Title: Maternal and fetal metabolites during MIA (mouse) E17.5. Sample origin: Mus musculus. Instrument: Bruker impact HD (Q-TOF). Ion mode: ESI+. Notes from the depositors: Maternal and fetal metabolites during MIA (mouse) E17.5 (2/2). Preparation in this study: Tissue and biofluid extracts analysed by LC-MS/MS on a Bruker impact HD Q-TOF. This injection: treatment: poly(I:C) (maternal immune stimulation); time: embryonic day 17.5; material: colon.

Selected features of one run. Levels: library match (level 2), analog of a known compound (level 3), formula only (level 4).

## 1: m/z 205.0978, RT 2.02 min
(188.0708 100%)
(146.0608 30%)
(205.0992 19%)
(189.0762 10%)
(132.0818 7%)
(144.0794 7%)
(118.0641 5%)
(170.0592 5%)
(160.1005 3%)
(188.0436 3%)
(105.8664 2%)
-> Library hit: Tryptophan; C11H12N2O2; [M+H]+; NC(Cc1c[nH]c2ccccc12)C(=O)O. Ambiguous: O=C(O)CNCc1c[nH]c2ccccc12 fits too. Compound class: Indoles and derivatives.
Peak assignments: m/z 132.0818 C9H10N+ (C2H3NO2 lost); m/z 146.0608 C9H8NO+ (C2H5NO lost); m/z 188.0708 C11H10NO2+ (NH3 lost); m/z 205.0992 C11H13N2O2+ precursor

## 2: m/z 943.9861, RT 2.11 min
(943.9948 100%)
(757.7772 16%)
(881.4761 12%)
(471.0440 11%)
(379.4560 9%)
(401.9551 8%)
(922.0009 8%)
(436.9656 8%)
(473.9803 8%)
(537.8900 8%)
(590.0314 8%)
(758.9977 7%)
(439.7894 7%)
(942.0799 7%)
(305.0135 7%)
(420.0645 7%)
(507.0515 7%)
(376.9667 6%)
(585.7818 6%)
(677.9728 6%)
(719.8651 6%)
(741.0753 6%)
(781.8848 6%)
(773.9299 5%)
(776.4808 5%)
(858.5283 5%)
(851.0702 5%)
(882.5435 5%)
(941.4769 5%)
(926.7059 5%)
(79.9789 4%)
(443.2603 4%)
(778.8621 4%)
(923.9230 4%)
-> Not annotated.

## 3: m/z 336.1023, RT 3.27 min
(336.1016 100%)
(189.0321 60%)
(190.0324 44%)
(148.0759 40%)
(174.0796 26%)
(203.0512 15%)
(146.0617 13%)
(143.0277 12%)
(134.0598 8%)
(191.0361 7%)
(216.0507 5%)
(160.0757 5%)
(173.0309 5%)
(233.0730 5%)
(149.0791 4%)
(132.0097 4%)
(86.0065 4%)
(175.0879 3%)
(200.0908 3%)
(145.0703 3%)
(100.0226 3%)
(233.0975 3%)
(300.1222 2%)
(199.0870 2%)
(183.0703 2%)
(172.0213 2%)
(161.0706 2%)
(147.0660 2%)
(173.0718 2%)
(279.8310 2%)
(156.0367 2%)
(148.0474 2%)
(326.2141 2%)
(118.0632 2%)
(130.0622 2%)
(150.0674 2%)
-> Ion C15H18N3O4S+, likely [M+H]+ of C15H17N3O4S; structure open. Confidence 0.92.
Peak assignments: m/z 86.0065 C3H4NS+; m/z 100.0226 C4H6NS+; m/z 134.0598 C8H8NO+; m/z 143.0277 C5H7N2OS+; m/z 148.0759 C9H10NO+; m/z 160.0757 C10H10NO+; m/z 174.0796 C10H10N2O+•; m/z 175.0879 C10H11N2O+; m/z 190.0324 C10H8NOS+; m/z 203.0512 C10H9N3S+•; m/z 336.1016 C15H18N3O4S+ precursor
Ranked candidates for C15H17N3O4S [M+H]+: 0.23 O=C(O)CNC(=O)C1CSC(Cc2c[nH]c3ccc(O)cc23)N1 (in silico); 0.77 not listed

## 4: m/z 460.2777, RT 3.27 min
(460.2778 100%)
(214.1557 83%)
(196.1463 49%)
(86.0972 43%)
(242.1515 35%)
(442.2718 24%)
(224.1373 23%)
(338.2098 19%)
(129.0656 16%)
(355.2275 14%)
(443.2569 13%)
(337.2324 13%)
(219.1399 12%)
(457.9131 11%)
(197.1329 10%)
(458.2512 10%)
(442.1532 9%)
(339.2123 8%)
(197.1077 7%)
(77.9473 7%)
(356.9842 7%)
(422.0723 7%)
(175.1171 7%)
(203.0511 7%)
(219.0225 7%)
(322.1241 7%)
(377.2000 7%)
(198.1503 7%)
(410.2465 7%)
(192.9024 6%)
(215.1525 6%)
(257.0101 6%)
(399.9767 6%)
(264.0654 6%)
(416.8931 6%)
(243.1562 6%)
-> Ion C20H38N5O7+, likely [M+H]+ of C20H37N5O7; structure open. Confidence 0.92.
Peak assignments: m/z 86.0972 C5H12N+; m/z 129.0656 C5H9N2O2+; m/z 197.1077 C13H13N2+; m/z 197.1329 C15H17+; m/z 214.1557 C10H20N3O2+; m/z 242.1515 C11H20N3O3+; m/z 460.2778 C20H38N5O7+ precursor

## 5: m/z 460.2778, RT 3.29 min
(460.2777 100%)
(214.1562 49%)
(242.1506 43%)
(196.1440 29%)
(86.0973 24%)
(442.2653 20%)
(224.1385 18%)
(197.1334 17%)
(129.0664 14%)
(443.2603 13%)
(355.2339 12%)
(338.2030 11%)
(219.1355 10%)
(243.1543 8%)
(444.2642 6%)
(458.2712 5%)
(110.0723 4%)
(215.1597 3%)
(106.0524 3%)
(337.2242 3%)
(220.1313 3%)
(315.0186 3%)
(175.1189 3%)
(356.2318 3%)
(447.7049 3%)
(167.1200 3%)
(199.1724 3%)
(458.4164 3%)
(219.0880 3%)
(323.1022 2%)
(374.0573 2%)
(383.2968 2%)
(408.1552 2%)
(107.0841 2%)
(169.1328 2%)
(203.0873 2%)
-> Ion C20H38N5O7+, likely [M+H]+ of C20H37N5O7; structure open. Confidence 0.98.
Peak assignments: m/z 86.0973 C5H12N+; m/z 110.0723 C5H8N3+; m/z 129.0664 C5H9N2O2+; m/z 175.1189 C6H15N4O2+; m/z 197.1334 C15H17+; m/z 214.1562 C10H20N3O2+; m/z 219.0880 C10H11N4O2+; m/z 219.1355 C9H19N2O4+; m/z 242.1506 C11H20N3O3+; m/z 355.2339 C17H31N4O4+; m/z 460.2777 C20H38N5O7+ precursor

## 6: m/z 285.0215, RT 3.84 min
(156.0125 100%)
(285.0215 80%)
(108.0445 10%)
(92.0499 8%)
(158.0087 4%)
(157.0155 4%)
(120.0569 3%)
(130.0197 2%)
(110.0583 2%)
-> C10H9ClN4O2S, seen as [M+H]+. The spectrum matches Sulfachloropyridazine, Nc1ccc(S(=O)(=O)Nc2ccc(Cl)nn2)cc1 (MSI level 2). Could also be Sulfaclozine (Nc1ccc(S(=O)(=O)Nc2cncc(Cl)n2)cc1).
Peak assignments: m/z 92.0499 C6H6N+; m/z 108.0445 C6H6NO+; m/z 156.0125 C6H6NO2S+; m/z 285.0215 C10H10ClN4O2S+ precursor

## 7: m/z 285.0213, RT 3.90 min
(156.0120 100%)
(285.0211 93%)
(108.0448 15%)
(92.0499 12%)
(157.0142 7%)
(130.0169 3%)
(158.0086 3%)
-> Putatively Sulfachloropyridazine (C10H9ClN4O2S, [M+H]+): Nc1ccc(S(=O)(=O)Nc2ccc(Cl)nn2)cc1 Ambiguous: Sulfaclozine (Nc1ccc(S(=O)(=O)Nc2cncc(Cl)n2)cc1) fits too. Belongs to Benzenoids > Benzene and substituted derivatives.
Peak assignments: m/z 92.0499 C6H6N+; m/z 108.0448 C6H6NO+; m/z 130.0169 C4H5ClN3+; m/z 156.0120 C6H6NO2S+; m/z 285.0211 C10H10ClN4O2S+ precursor

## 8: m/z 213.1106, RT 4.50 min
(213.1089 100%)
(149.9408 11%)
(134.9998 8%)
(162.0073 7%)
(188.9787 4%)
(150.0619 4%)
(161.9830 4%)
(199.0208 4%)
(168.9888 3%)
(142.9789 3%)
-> Unknown.

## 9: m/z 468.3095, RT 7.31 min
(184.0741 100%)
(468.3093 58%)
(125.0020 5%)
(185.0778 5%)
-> The ion is C22H47NO7P+. Likely class: Glycerophospholipids. Confidence 1.00.
Peak assignments: m/z 184.0741 C5H15NO4P+; m/z 468.3093 C22H47NO7P+ precursor

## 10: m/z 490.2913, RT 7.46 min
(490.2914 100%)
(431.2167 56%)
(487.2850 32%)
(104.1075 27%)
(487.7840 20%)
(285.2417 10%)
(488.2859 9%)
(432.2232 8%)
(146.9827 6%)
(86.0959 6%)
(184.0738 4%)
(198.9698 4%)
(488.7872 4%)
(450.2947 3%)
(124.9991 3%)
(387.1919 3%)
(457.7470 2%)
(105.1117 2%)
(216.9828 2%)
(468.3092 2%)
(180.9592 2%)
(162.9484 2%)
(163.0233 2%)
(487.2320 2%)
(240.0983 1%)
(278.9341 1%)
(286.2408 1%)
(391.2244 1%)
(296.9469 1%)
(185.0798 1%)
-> Lipid LPC 14:0 (C22H46NO7P, [M+Na]+); chains and positions are not fixed. Confidence 0.98.
Peak assignments: m/z 86.0959 C5H12N+; m/z 104.1075 C5H14NO+; m/z 146.9827 C2H5NaO4P+; m/z 387.1919 C17H33NaO6P+; m/z 431.2167 C19H37NaO7P+ (C3H9N lost); m/z 490.2914 C22H46NNaO7P+ precursor

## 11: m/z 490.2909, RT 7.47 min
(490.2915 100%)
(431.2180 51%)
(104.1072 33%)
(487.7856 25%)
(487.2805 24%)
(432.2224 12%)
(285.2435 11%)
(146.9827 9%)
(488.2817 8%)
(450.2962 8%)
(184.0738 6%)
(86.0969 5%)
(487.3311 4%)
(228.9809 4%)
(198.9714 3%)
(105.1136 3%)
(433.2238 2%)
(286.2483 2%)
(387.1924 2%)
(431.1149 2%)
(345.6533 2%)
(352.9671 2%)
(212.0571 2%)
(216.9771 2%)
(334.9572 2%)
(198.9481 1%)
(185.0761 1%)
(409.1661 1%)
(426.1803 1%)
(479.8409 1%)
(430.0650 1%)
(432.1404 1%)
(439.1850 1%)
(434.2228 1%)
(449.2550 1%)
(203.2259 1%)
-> Lipid LPC 14:0 (C22H46NO7P, [M+Na]+); chains and positions are not fixed. Confidence 0.97.
Peak assignments: m/z 86.0969 C5H12N+; m/z 104.1072 C5H14NO+; m/z 146.9827 C2H5NaO4P+; m/z 285.2435 C17H33O3+; m/z 431.2180 C19H37NaO7P+ (C3H9N lost); m/z 490.2915 C22H46NNaO7P+ precursor

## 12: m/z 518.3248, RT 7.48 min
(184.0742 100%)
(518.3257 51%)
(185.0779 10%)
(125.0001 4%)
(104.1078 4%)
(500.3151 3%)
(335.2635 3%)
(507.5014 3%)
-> Fragments are those of a lysophosphatidylcholine. Mass fits LPC 18:3, C26H48NO7P, as [M+H]+.
Peak assignments: m/z 184.0742 C5H15NO4P+; m/z 518.3257 C26H49NO7P+ precursor

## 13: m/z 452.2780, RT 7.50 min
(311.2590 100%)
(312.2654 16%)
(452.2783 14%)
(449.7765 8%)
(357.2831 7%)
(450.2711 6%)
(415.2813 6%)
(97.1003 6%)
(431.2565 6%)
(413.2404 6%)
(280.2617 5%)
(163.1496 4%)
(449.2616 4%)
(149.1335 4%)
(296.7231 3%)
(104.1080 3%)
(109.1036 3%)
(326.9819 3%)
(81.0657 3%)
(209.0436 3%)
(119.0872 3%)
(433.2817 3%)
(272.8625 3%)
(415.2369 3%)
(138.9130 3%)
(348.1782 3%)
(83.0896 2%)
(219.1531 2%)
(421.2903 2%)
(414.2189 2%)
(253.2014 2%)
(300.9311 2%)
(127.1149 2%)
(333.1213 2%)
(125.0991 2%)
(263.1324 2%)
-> lysophosphatidylethanolamine; LPE 16:1; C21H42NO7P; [M+H]+.
Peak assignments: m/z 163.1496 C12H19+; m/z 311.2590 C19H35O3+

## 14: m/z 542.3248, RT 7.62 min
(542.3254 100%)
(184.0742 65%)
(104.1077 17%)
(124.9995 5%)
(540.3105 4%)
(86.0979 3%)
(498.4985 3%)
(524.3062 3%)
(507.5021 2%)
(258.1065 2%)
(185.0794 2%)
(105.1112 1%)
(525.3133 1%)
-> [M+H]+ of LPC 20:5, C28H48NO7P (rule-based lipid annotation). The chain is known only by its carbons and double bonds.
Peak assignments: m/z 104.1077 C5H14NO+; m/z 124.9995 C2H6O4P+; m/z 184.0742 C5H15NO4P+; m/z 542.3254 C28H49NO7P+ precursor

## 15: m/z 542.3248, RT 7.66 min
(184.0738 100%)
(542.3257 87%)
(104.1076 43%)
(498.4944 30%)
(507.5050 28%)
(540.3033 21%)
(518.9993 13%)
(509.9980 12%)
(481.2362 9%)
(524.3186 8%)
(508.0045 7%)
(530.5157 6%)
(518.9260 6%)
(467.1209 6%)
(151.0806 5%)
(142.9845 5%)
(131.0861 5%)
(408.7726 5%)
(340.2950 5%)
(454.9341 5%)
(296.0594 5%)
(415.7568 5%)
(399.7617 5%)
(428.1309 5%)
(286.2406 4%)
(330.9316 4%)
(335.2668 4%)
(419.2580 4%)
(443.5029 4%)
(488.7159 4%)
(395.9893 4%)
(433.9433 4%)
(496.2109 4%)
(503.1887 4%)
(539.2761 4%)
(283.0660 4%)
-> lysophosphatidylcholine; LPC 20:5; C28H48NO7P; [M+H]+.
Peak assignments: m/z 104.1076 C5H14NO+; m/z 131.0861 C10H11+; m/z 184.0738 C5H15NO4P+; m/z 419.2580 C21H40O6P+; m/z 542.3257 C28H49NO7P+ precursor

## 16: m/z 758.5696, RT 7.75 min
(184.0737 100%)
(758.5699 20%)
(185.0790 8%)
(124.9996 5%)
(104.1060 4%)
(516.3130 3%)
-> Level 3: PC 34:2 | C42H80NO8P | [M+H]+.
Peak assignments: m/z 124.9996 C2H6O4P+; m/z 184.0737 C5H15NO4P+; m/z 758.5699 C42H81NO8P+ precursor

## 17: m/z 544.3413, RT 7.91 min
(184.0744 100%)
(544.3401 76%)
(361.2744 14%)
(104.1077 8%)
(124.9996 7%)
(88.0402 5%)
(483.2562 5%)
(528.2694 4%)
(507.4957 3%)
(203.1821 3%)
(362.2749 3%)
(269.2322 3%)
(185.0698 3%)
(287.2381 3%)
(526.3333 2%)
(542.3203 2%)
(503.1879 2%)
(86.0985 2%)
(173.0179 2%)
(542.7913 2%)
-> Lipid: LPC 20:4 (C28H50NO7P, [M+H]+).
Peak assignments: m/z 88.0402 C3H6NO2+; m/z 104.1077 C5H14NO+; m/z 124.9996 C2H6O4P+; m/z 184.0744 C5H15NO4P+; m/z 361.2744 C23H37O3+; m/z 544.3401 C28H51NO7P+ precursor

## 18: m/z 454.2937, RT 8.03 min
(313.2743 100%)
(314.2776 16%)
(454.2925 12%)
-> Fragments are those of a lysophosphatidylethanolamine. Mass fits LPE 16:0, C21H44NO7P, as [M+H]+.
Peak assignments: m/z 313.2743 C19H37O3+; m/z 454.2925 C21H45NO7P+ precursor
